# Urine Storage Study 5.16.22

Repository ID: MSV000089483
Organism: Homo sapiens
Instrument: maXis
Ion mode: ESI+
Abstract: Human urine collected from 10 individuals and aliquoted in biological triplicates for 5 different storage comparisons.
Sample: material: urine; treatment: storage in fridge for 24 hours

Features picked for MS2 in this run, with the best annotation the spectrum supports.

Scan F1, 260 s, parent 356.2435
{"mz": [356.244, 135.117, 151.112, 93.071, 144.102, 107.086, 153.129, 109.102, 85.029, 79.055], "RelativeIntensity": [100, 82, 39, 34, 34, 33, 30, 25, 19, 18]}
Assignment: The ion is C19H34NO5+.
Peak formulas, by exact mass: 356.244 C19H34NO5+ (precursor) | 151.112 C10H15O+ | 144.102 C7H14NO2+ | 135.117 C10H15+ | 109.102 C8H13+ | 107.086 C8H11+ | 93.071 C7H9+ | 85.029 C4H5O2+ | 79.055 C6H7+

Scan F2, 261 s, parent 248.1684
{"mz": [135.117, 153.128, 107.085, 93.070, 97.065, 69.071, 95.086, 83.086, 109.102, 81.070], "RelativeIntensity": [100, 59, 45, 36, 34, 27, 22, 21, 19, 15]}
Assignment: The ion is C12H26NO2S+. This ion alone may not settle the call.
Peak formulas, by exact mass: 153.128 C10H17O+ | 135.117 C10H15+ | 109.102 C8H13+ | 107.085 C8H11+ | 97.065 C6H9O+ | 95.086 C7H11+ | 93.070 C7H9+ | 83.086 C6H11+ | 81.070 C6H9+ | 69.071 C5H9+

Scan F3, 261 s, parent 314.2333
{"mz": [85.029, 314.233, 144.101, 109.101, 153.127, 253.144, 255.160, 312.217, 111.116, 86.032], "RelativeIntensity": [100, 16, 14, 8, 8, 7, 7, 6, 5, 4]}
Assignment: The ion is C17H32NO4+.
Peak formulas, by exact mass: 314.233 C17H32NO4+ (precursor) | 255.160 C14H23O4+ | 153.127 C10H17O+ | 109.101 C8H13+ | 85.029 C4H5O2+

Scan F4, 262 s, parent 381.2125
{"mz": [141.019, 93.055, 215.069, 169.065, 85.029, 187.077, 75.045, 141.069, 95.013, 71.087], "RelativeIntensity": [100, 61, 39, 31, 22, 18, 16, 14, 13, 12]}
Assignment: Ion C17H33O9+, likely [M+H]+ of C17H32O9; structure open.
Peak formulas, by exact mass: 187.077 C12H11O2+ | 169.065 C12H9O+ | 141.019 C6H5O4+ | 95.013 C5H3O2+ | 93.055 C3H9O3+ | 85.029 C4H5O2+ | 75.045 C3H7O2+

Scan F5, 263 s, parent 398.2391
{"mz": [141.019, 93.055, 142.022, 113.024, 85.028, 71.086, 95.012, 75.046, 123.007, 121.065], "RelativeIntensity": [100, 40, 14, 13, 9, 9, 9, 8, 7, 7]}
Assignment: Ion C17H36NO9+, likely [M+NH4]+ of C17H32O9; structure open.
Peak formulas, by exact mass: 141.019 C6H5O4+ | 121.065 C8H9O+ | 113.024 C5H5O3+ | 95.012 C5H3O2+ | 93.055 C3H9O3+ | 85.028 C4H5O2+ | 71.086 C5H11+

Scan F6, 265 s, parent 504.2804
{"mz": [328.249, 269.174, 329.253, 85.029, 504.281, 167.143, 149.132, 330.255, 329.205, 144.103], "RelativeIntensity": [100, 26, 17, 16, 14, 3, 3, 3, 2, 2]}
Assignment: Formula only (level 4): ion C26H36F2N5O3+; adduct uncertain.
Peak formulas, by exact mass: 504.281 C26H36F2N5O3+ (precursor) | 328.249 C19H30N5+ | 269.174 C13H23N3O3+• | 85.029 C4H5O2+

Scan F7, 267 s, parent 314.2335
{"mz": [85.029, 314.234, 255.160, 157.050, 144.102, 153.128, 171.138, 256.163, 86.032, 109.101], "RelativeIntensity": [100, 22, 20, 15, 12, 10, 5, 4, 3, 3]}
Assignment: CAR 10:1, C17H31NO4, [M+H]+; acylcarnitine by its class-specific fragments.
Peak formulas, by exact mass: 314.234 C17H32NO4+ (precursor) | 255.160 C14H23O4+ | 171.138 C10H19O2+ | 157.050 C7H9O4+ | 153.128 C10H17O+ | 144.102 C7H14NO2+ | 85.029 C4H5O2+

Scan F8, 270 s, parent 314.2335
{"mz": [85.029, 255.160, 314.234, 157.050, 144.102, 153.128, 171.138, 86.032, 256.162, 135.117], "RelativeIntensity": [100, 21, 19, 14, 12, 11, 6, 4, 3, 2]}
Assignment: Lipid: CAR 10:1 (C17H31NO4, [M+H]+).
Peak formulas, by exact mass: 314.234 C17H32NO4+ (precursor) | 255.160 C14H23O4+ | 171.138 C10H19O2+ | 157.050 C7H9O4+ | 153.128 C10H17O+ | 144.102 C7H14NO2+ | 85.029 C4H5O2+

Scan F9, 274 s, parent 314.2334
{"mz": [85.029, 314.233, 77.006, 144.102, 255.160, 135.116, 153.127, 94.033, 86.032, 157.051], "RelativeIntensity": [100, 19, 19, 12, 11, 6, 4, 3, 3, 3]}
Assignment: Lipid: CAR 10:1 (C17H31NO4, [M+H]+).
Peak formulas, by exact mass: 314.233 C17H32NO4+ (precursor) | 255.160 C14H23O4+ | 144.102 C7H14NO2+ | 135.116 C10H15+ | 85.029 C4H5O2+

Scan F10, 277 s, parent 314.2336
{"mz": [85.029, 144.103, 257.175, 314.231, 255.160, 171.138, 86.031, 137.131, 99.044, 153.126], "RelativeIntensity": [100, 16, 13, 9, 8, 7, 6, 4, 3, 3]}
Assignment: [M+H]+ of CAR 10:1, C17H31NO4 (rule-based lipid annotation).
Peak formulas, by exact mass: 314.231 C17H32NO4+ (precursor) | 257.175 C14H25O4+ | 255.160 C14H23O4+ | 171.138 C10H19O2+ | 144.103 C7H14NO2+ | 85.029 C4H5O2+

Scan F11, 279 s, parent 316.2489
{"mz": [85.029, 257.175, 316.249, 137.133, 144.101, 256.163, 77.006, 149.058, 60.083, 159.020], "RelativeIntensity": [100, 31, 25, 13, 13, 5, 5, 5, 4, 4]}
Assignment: Level 3: CAR 10:0 | C17H33NO4 | [M+H]+.
Peak formulas, by exact mass: 316.249 C17H34NO4+ (precursor) | 257.175 C14H25O4+ | 137.133 C10H17+ | 85.029 C4H5O2+

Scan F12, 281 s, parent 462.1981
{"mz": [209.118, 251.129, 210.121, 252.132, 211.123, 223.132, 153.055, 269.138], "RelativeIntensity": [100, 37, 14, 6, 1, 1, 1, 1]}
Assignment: Ion C20H32NO11+, likely [M+NH4]+ of C20H28O11; structure open.
Peak formulas, by exact mass: 251.129 C14H19O4+ | 209.118 C12H17O3+

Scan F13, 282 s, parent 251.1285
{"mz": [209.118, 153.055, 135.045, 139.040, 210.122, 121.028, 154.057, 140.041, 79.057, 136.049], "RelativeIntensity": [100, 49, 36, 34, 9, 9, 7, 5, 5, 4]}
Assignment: The ion is C14H19O4+.
Peak formulas, by exact mass: 209.118 C12H17O3+ | 153.055 C8H9O3+ | 139.040 C7H7O3+ | 135.045 C8H7O2+ | 121.028 C7H5O2+

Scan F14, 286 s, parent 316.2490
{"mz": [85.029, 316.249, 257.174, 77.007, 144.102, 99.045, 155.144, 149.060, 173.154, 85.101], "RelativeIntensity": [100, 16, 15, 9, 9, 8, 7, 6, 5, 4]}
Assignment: acylcarnitine; CAR 10:0; C17H33NO4; [M+H]+.
Peak formulas, by exact mass: 316.249 C17H34NO4+ (precursor) | 173.154 C10H21O2+ | 155.144 C10H19O+ | 149.060 C9H9O2+ | 144.102 C7H14NO2+ | 99.045 C5H7O2+ | 85.101 C6H13+ | 85.029 C4H5O2+

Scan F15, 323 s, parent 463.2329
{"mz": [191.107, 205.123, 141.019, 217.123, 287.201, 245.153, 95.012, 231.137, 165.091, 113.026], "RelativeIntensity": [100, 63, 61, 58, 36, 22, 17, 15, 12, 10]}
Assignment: The ion is C25H35O8+.
Peak formulas, by exact mass: 287.201 C19H27O2+ | 245.153 C16H21O2+ | 217.123 C14H17O2+ | 205.123 C13H17O2+ | 191.107 C12H15O2+ | 165.091 C10H13O2+ | 141.019 C6H5O4+ | 95.012 C5H3O2+

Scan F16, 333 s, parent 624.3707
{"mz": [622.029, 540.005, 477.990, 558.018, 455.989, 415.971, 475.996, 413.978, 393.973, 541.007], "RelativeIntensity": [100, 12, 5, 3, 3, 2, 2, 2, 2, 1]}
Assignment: Not annotated.

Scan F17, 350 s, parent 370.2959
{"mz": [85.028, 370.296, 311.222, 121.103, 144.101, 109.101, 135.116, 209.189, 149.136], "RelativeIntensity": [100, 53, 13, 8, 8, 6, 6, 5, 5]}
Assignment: Level 3: CAR 14:1 | C21H39NO4 | [M+H]+.
Peak formulas, by exact mass: 370.296 C21H40NO4+ (precursor) | 311.222 C18H31O4+ | 209.189 C14H25O+ | 144.101 C7H14NO2+ | 135.116 C10H15+ | 109.101 C8H13+ | 85.028 C4H5O2+

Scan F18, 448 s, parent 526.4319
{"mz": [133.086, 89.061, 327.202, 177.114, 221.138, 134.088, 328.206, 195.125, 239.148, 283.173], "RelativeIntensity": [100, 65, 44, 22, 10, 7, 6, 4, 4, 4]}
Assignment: The ion is C27H60NO8+. Likely class: Organooxygen compounds.
Peak formulas, by exact mass: 327.202 C14H31O8+

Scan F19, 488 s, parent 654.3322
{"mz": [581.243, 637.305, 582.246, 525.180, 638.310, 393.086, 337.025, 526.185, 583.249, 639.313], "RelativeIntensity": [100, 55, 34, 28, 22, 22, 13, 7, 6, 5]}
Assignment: Unassigned.

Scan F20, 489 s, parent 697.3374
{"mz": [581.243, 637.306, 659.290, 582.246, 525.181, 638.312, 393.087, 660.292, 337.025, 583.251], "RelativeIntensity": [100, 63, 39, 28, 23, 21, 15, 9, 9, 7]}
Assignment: No annotation.
